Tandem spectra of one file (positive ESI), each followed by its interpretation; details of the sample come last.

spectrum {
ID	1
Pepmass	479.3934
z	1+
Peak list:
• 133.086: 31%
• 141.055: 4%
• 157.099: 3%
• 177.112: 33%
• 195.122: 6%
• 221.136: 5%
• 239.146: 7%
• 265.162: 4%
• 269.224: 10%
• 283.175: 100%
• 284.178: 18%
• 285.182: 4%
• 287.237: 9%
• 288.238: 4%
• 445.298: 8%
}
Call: Ion formula C26H55O7+; adduct and structure open. Another ion of the same compound would help confirm this. Confidence 0.94. tR 7.7 min.
Annotated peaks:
141.055 C7H9O3+
195.122 C8H19O5+
283.175 C12H27O7+

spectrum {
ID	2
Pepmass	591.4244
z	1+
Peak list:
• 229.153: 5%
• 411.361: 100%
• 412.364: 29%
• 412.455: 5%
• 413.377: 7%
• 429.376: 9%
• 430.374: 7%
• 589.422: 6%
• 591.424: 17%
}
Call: Ion C35H59O7+, likely [M+H]+ of C35H58O7; structure open. Confidence 0.94. tR 7.7 min.
Annotated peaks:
411.361 C29H47O+
413.377 C29H49O+
Structure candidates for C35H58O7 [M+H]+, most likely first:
CCC(CCC(C)C1CCC2C3C(=O)C=C4CC(OC5OC(CO)C(O)C(O)C5O)CCC4(C)C3CCC12C)C(C)C: 0.47
not listed: 0.53

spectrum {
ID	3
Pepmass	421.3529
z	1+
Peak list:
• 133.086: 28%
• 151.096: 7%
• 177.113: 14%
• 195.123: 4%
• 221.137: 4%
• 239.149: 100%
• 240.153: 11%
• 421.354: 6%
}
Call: Ion C23H49O6+, likely [M+H]+ of C23H48O6; structure open. Likely class: Organooxygen compounds. Confidence 0.93. tR 7.2 min.
Annotated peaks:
151.096 C6H15O4+
239.149 C10H23O6+
421.354 precursor
Structure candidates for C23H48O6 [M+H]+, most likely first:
2-[2-[2-[2-(2-tridecoxyethoxy)ethoxy]ethoxy]ethoxy]ethanol, CCCCCCCCCCCCCOCCOCCOCCOCCOCCO: 0.46
CC(C)CC(C)CC(C)CC(C)COCCOCCOCCOCCOCCO: 0.04
CC(C)CC(C)CCCC(C)CCOCCOCCOCCOCCOCCO: 0.03
not listed: 0.47

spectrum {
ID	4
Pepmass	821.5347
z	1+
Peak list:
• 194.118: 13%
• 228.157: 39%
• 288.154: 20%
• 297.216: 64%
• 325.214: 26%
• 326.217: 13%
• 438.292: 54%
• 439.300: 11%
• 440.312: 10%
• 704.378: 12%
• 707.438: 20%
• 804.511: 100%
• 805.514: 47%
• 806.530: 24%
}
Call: Ion C42H73N6O10+, likely [M+NH4]+ of C42H69N5O10; structure open. Likely class: Peptidomimetics. Confidence 0.96. tR 6.5 min.
Annotated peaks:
194.118 C11H16NO2+
288.154 C12H22N3O5+
297.216 C16H29N2O3+
440.312 C23H42N3O5+
804.511 C42H70N5O10+ (NH3 lost)

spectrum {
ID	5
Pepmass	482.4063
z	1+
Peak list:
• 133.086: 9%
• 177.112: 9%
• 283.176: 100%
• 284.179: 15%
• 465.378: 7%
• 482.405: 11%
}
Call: Ion C25H56NO7+, likely [M+NH4]+ of C25H52O7; structure open. Likely class: Organooxygen compounds. Confidence 0.97. tR 7.1 min.
Annotated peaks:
283.176 C12H27O7+
465.378 C25H53O7+ (NH3 lost)
482.405 precursor
Structure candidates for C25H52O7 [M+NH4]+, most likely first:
CCCCCCCCCCCCCOCCOCCOCCOCCOCCOCCO: 0.30
CCCCCCCCCCCC(C)OCCOCCOCCOCCOCCOCCO (in silico): 0.06
CCCCCCC(CCCCC)COCCOCCOCCOCCOCCOCCO: 0.03
not listed: 0.61

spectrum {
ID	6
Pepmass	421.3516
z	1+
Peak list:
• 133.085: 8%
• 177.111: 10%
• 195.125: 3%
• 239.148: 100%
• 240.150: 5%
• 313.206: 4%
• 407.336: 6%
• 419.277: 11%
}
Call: Ion C23H49O6+, likely [M+H]+ of C23H48O6; structure open. Likely class: Organooxygen compounds. Confidence 0.96. tR 6.5 min.
Annotated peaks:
239.148 C10H23O6+
407.336 C22H47O6+ (CH2 lost)
Structure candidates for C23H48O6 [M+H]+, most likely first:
CCCCCCCCCCCC(C)OCCOCCOCCOCCOCCO (in silico): 0.10
2-[2-[2-[2-(2-tridecoxyethoxy)ethoxy]ethoxy]ethoxy]ethanol, CCCCCCCCCCCCCOCCOCCOCCOCCOCCO: 0.08
CCCCCCCCCC(CCC)OCCOCCOCCOCCOCCO: 0.07
not listed: 0.75

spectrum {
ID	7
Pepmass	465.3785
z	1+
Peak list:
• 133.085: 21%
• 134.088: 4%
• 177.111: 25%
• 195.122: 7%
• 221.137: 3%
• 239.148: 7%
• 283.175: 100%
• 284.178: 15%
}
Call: Ion C25H53O7+, likely [M+H]+ of C25H52O7; structure open. Likely class: Organooxygen compounds. Confidence 0.98. tR 7.1 min.
Annotated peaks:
195.122 C8H19O5+
239.148 C10H23O6+
283.175 C12H27O7+
Structure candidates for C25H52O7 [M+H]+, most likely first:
CCCCCCCCCCCCCOCCOCCOCCOCCOCCOCCO: 0.08
CCCCCCCCC(CCCC)OCCOCCOCCOCCOCCOCCO: 0.04
CCCCCCCC(CCCCC)OCCOCCOCCOCCOCCOCCO: 0.04
CCCCCCCCCCCC(C)OCCOCCOCCOCCOCCOCCO (in silico): 0.03
not listed: 0.81

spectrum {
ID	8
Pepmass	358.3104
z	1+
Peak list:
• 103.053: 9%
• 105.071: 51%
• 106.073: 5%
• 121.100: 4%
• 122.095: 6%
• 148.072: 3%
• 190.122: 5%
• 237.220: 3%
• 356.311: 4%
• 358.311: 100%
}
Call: Ion formula C24H40NO+; adduct and structure open. Confidence 1.00. tR 8.7 min.
Annotated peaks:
103.053 C8H7+
105.071 C8H9+
121.100 C9H13+
190.122 C12H16NO+
237.220 C16H29O+
358.311 precursor

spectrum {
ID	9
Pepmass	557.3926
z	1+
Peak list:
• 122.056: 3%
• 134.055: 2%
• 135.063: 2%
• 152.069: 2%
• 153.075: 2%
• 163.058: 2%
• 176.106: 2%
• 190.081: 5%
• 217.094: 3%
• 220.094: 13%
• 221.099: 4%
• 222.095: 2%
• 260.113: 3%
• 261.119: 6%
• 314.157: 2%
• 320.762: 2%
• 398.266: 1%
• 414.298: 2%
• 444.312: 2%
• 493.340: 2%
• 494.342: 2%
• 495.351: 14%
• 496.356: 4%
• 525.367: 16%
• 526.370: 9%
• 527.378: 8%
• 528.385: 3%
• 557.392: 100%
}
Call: Ion C31H54N2NaO5+, likely [M+Na]+ of C31H54N2O5; structure open. Confidence 0.97. tR 8.1 min.
Annotated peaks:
152.069 C6H11NNaO2+
153.075 C5H13O5+
176.106 C9H15NNaO+
217.094 C10H14N2NaO2+
220.094 C10H15NNaO3+
260.113 C12H17N2NaO3+•
261.119 C12H18N2NaO3+
398.266 C23H37NNaO3+
444.312 C27H42NO4+
525.367 C30H50N2NaO4+ (CH4O lost)
527.378 C30H52N2NaO4+ (CH2O lost)
557.392 precursor
Structure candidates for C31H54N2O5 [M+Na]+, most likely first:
CCCCCCCCCC(C)=CC(CC=CCCC(=O)N(C)C(COC)C(=O)N1CCCC1C(C)=O)OC: 0.33
not listed: 0.67

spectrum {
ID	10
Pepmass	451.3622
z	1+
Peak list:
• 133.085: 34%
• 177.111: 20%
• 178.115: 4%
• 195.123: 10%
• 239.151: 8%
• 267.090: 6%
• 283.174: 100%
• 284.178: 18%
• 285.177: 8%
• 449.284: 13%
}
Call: Ion formula C24H51O7+; adduct and structure open. Another ion of the same compound would help confirm this. Confidence 0.92. tR 6.4 min.
Annotated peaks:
195.123 C8H19O5+
283.174 C12H27O7+

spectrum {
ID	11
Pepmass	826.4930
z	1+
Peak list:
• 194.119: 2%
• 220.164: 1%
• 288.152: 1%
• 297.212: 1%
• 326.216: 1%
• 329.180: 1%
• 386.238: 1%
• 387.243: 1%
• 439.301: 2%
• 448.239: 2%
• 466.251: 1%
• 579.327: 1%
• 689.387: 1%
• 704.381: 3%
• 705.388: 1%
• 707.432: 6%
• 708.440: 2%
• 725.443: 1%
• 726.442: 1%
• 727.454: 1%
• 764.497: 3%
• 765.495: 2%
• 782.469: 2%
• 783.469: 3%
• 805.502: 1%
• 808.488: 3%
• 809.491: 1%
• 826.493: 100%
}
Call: Ion C42H69N5NaO10+, likely [M+Na]+ of C42H69N5O10; structure open. Another ion of the same compound would help confirm this. Confidence 0.90. tR 6.5 min.
Annotated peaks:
194.119 C11H16NO2+
220.164 C9H22N3O3+
297.212 C11H29N4O5+
725.443 C38H62N4NaO8+
764.497 C41H67N5NaO7+ (CH2O3 lost)
783.469 C41H66N3NaO10+•
808.488 C42H67N5NaO9+ (H2O lost)
809.491 C42H68N5NaO9+•
826.493 precursor

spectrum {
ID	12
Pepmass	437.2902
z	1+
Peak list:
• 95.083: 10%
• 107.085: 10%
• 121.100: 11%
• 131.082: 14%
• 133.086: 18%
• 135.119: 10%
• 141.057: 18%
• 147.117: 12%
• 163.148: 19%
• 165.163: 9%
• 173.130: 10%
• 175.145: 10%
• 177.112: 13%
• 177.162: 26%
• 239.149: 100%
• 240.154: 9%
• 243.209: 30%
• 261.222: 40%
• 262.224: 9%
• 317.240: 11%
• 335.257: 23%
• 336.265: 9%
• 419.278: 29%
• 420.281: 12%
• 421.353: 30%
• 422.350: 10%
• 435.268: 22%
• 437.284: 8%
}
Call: Ion C25H41O6+, likely [M+H]+ of C25H40O6; structure open. Likely class: Glycerolipids. Confidence 0.96. tR 7.3 min.
Annotated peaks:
107.085 C8H11+
121.100 C9H13+
147.117 C11H15+
163.148 C12H19+
165.163 C12H21+
239.149 C10H23O6+
243.209 C18H27+
261.222 C18H29O+
335.257 C21H35O3+
419.278 C25H39O5+ (H2O lost)
437.284 precursor

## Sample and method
Source: Cyanobacteria
MS platform: maXis
Study: Cyanobacteria Plate 32 33 34
Tags: cyanobacterial extracts
